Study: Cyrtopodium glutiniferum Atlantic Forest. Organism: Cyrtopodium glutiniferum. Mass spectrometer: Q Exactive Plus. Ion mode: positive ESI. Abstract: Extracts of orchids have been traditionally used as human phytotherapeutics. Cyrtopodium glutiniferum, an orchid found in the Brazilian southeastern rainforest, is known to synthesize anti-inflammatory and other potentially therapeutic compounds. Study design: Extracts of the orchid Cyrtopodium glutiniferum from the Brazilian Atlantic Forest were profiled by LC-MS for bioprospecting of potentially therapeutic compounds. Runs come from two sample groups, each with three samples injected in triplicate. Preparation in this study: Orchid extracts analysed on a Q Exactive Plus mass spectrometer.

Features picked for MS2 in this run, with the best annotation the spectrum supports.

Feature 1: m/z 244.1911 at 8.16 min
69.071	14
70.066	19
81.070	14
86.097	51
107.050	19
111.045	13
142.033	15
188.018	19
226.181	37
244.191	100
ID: Composition C13H26NO3+; not identified further.
Fragment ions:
  69.071: C5H9+
  70.066: C4H8N+
  81.070: C6H9+
  86.097: C5H12N+
  107.050: C7H7O+
  111.045: C6H7O2+
  226.181: C13H24NO2+ (loss of H2O)
  244.191: precursor

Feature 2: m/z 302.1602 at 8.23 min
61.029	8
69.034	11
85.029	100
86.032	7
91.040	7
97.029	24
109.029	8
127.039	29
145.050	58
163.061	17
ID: C14H20O6, seen as [M+NH4]+. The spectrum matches Phenylethyl 2-Glucoside, OCC1OC(OCCc2ccccc2)C(O)C(O)C1O (MSI level 2). No standard was run, so an isomer is possible. (Organic oxygen compounds / Organooxygen compounds).
Fragment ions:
  61.029: C2H5O2+
  69.034: C4H5O+
  85.029: C4H5O2+
  91.040: C3H7O3+
  97.029: C5H5O2+
  109.029: C6H5O2+
  127.039: C6H7O3+
  145.050: C6H9O4+
  163.061: C6H11O5+

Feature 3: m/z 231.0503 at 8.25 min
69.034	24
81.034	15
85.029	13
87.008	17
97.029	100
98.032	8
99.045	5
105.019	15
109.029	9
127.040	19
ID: Composition C9H11O7+; not identified further.
Fragment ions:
  69.034: C4H5O+
  81.034: C5H5O+
  85.029: C4H5O2+
  87.008: C3H3O3+
  97.029: C5H5O2+
  99.045: C5H7O2+
  105.019: C3H5O4+
  109.029: C6H5O2+
  127.040: C6H7O3+

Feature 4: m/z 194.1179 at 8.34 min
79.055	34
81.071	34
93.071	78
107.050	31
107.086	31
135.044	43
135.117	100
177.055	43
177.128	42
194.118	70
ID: Composition C11H16NO2+; not identified further.
Fragment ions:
  79.055: C6H7+
  81.071: C6H9+
  93.071: C7H9+
  107.050: C7H7O+ (loss of C4H9NO)
  107.086: C8H11+ (loss of C3H5NO2)
  135.044: C8H7O2+ (loss of C3H9N)
  135.117: C10H15+ (loss of CHNO2)
  194.118: precursor

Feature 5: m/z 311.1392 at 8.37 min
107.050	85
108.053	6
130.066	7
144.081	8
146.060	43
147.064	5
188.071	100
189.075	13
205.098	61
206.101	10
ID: C18H18N2O3, [M+H]+, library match (level 2). SMILES O=C(O)C(Cc1c[nH]c2ccccc12)NCc1ccccc1O.
Fragment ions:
  107.050: C7H7O+ (*Cc1ccccc1O)
  130.066: C9H8N+ indolylmethyl (quinolinium)
  144.081: C10H10N+
  146.060: C9H8NO+
  188.071: C11H10NO2+ (*C(Cc1c[nH]c2ccccc12)C(=O)O)
  205.098: C11H13N2O2+ (*NC(Cc1c[nH]c2ccccc12)C(=O)O)
